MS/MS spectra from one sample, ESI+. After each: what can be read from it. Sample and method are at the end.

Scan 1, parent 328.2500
strong (>30%): 57.070 [C4H9+] 67.055 [C5H7+] 69.070 [C5H9+] 71.086 [C5H11+] 81.070 [C6H9+] 83.086 [C6H11+] 93.070 [C7H9+] 95.086 [C7H11+] 97.101 [C7H13+] 109.101 [C8H13+] 119.086 [C9H11+] 121.101 123.117 [C9H15+] 125.096 133.101 [C10H13+] 275.201 [C18H27O2+] 293.211 [C18H29O3+] 311.222 [C18H31O4+]
ID: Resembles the [M+NH4]+ spectrum of Neodihydroprotolichesterinic acid (CC1C(=O)OC(CCCCCCCCCC(C)(C)C)C1C(=O)O, m/z 344.2795); the precursor differs by -CH4. Ion C18H34NO4+, neutral C18H30O4. The formula is firmer than the structure. Elutes at 311 s.

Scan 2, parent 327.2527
strong (>30%): 57.034 [C3H5O+] 67.055 [C5H7+] 69.070 [C5H9+] 71.086 [C5H11+] 81.070 [C6H9+] 83.086 [C6H11+] 95.086 [C7H11+] 97.101 [C7H13+] 99.080 [C6H11O+] 109.101 [C8H13+] 131.086 [C10H11+] 271.226 [C16H31O3+] 327.253 [C19H35O4+ (precursor)]
medium (5-30%): 57.070 [C4H9+] 111.117 [C8H15+] 121.101 123.117 [C9H15+] 291.195
ID: Composition C19H35O4+; not identified further. Elutes at 299 s.

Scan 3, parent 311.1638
strong (>30%): 223.112 [C16H15O+] 265.159 [C19H21O+] 283.169 [C19H23O2+] 311.164 [C20H23O3+ (precursor)]
medium (5-30%): 57.070 [C4H9+] 69.070 [C5H9+] 71.086 [C5H11+] 81.070 [C6H9+] 83.086 [C6H11+] 93.070 [C7H9+] 95.086 [C7H11+] 97.101 [C7H13+] 107.086 [C8H11+] 121.101 222.104 [C16H14O+•] 225.128 [C16H17O+] 267.174 [C19H23O+] 293.211
ID: Composition C20H23O3+; not identified further. Elutes at 314 s.

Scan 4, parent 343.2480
strong (>30%): 55.055 [C4H7+] 57.070 [C4H9+] 67.055 [C5H7+] 71.086 [C5H11+] 79.054 [C6H7+] 81.070 [C6H9+] 83.086 [C6H11+] 93.070 [C7H9+] 95.086 [C7H11+] 97.101 [C7H13+] 99.081 [C6H11O+] 107.086 [C8H11+] 109.101 [C8H13+] 125.096 127.112 [C8H15O+] 155.107 [C9H15O2+] 189.112 343.247 [C19H35O5+ (precursor)]
ID: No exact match. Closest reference: MG 16:1 ([M+H-H2O]+ 311.2581), shifted by +31.9898 (+O2). Ion formula C19H35O5+. Treat the relationship as a lead only. Elutes at 295 s.

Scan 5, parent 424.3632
strong (>30%): 57.070 [C4H9+] 71.086 [C5H11+] 83.086 [C6H11+] 85.101 [C6H13+] 89.060
medium (5-30%): 59.050 [C3H7O+] 69.070 [C5H9+] 81.070 [C6H9+] 87.081 [C5H11O+] 97.101 [C7H13+] 99.117 [C7H15+] 103.075 [C5H11O2+] 131.107 [C7H15O2+] 133.086 141.164 [C10H21+] 147.102 [C7H15O3+] 191.128 [C9H19O4+] 407.337 [C22H47O6+]
ID: Likely formula C22H46O6 ([M+NH4]+, ion C22H50NO6+). Class: Organooxygen compounds. Elutes at 321 s.

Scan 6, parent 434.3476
strong (>30%): 256.263 [C16H34NO+] 434.348 [C23H48NO6+ (precursor)]
medium (5-30%): 70.066 [C4H8N+] 88.076 [C4H10NO+] 99.044 [C5H7O2+] 102.091 [C5H12NO+] 300.289 [C18H38NO2+] 372.311 [C21H42NO4+]
weak (<5%): 57.070 [C4H9+] 95.086 [C7H11+] 109.101 [C8H13+] 125.096 132.102 [C6H14NO2+] 146.117 [C7H16NO2+] 189.112 [C9H17O4+] 257.267 399.236 416.336 [C23H46NO5+]
ID: C23H48NO6+ fits the precursor and fragments; [M+H]+ of C23H47NO6. Structure not assigned. Elutes at 277 s.

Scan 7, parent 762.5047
strong (>30%): 89.060 97.101 [C7H13+] 125.096 184.073 [C5H15NO4P+] 189.112 [C9H17O4+] 199.169 [C12H23O2+] 227.128 [C12H19O4+]
medium (5-30%): 67.055 [C5H7+] 81.070 [C6H9+] 83.086 [C6H11+] 95.086 [C7H11+] 107.086 [C8H11+] 109.101 [C8H13+] 133.086 185.077 397.222 399.239 415.233
ID: Level 4: C43H73NO8P+. Elutes at 302 s.

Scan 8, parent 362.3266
strong (>30%): 256.263 [C16H34NO+] 362.327 [C20H44NO4+ (precursor)]
medium (5-30%): 88.076 [C4H10NO+] 102.091 [C5H12NO+] 300.289 [C18H38NO2+] 344.316 [C20H42NO3+]
weak (<5%): 57.070 70.065 [C4H8N+] 71.086 257.267
ID: Likely formula C20H43NO4 ([M+H]+, ion C20H44NO4+). Elutes at 268 s.
Structure candidates for C20H43NO4 [M+H]+, most likely first: CCCCCCCCCCCCN(CCO)CCOCCOCCO (in silico) 15% | CCCCCCCCCCCCN(CCOCCO)CCOCCO 6% | something else 79%

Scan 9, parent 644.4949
strong (>30%): 89.060 [C4H9O2+] 133.086 [C6H13O3+]
medium (5-30%): 87.044 [C4H7O2+] 177.112 [C8H17O4+] 459.281 [C20H43O11+]
weak (<5%): 131.070 221.139
ID: Likely formula C32H66O11 ([M+NH4]+, ion C32H70NO11+). Class: Organooxygen compounds. Elutes at 324 s.
Structure candidates for C32H66O11 [M+NH4]+, most likely first: CCCCCCCCCCCCOCCOCCOCCOCCOCCOCCOCCOCCOCCOCCO 37% | CC(C)CC(C)CC(CC(C)C)OCCOCCOCCOCCOCCOCCOCCOCCOCCOCCO 6% | CCCCCCCCCCC(C)OCCOCCOCCOCCOCCOCCOCCOCCOCCOCCO (in silico) 4% | something else 53%

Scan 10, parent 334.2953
strong (>30%): 242.248 [C15H32NO+] 334.295 [C18H40NO4+ (precursor)]
medium (5-30%): 81.070 [C6H9+] 88.076 [C4H10NO+] 95.086 [C7H11+] 286.273 [C17H36NO2+]
weak (<5%): 57.070 [C4H9+] 58.066 [C3H8N+] 60.045 [C2H6NO+] 71.086 [C5H11+] 74.060 [C3H8NO+] 83.086 [C6H11+] 86.060 [C4H8NO+] 104.071 [C4H10NO2+] 125.096 166.107 [C6H16NO4+] 175.096 [C8H15O4+] 316.285 [C18H38NO3+]
ID: Tentative composition C18H40NO4+. Elutes at 269 s.

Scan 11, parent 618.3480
strong (>30%): 123.080 [C8H11O+] 125.096 189.112 [C9H17O4+] 227.128 [C12H19O4+] 413.217 [C21H33O8+]
medium (5-30%): 79.054 [C6H7+] 81.070 [C6H9+] 83.086 [C6H11+] 95.086 [C7H11+] 97.101 [C7H13+] 107.086 [C8H11+] 141.091 [C8H13O2+] 153.091 [C9H13O2+] 171.102 [C9H15O3+] 187.097 [C9H15O4+] 245.138 [C12H21O5+] 397.223 [C21H33O7+] 583.311 [C30H47O11+]
ID: Composition C30H52NO12+; not identified further. This ion alone may not settle the call. Elutes at 286 s.

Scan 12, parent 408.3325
strong (>30%): 81.070 [C6H9+] 89.060 95.086 [C7H11+] 109.101 [C8H13+] 133.086 195.123 [C8H19O5+] 355.285 [C21H39O4+]
medium (5-30%): 69.070 [C5H9+] 83.086 [C6H11+] 97.101 [C7H13+] 99.044 [C5H7O2+] 99.080 [C6H11O+] 123.117 [C9H15+] 125.096 183.175 [C12H23O+] 197.190 [C13H25O+] 245.227 [C18H29+] 263.238 [C18H31O+]
ID: Likely formula C21H42O6 ([M+NH4]+, ion C21H46NO6+). Elutes at 288 s.

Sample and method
Sample origin: Homo sapiens
Instrument: Q Exactive
Preparation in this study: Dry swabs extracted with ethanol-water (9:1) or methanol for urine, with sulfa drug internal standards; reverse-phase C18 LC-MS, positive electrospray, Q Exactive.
This injection: material: nasal cavity; extract: ethanol-water (9:1); clinical group: healthy; method: C18 positive ESI, Q Exactive
Data set: Amerindians UrbanizationGradient
Keywords: feces, urine, skin, urban
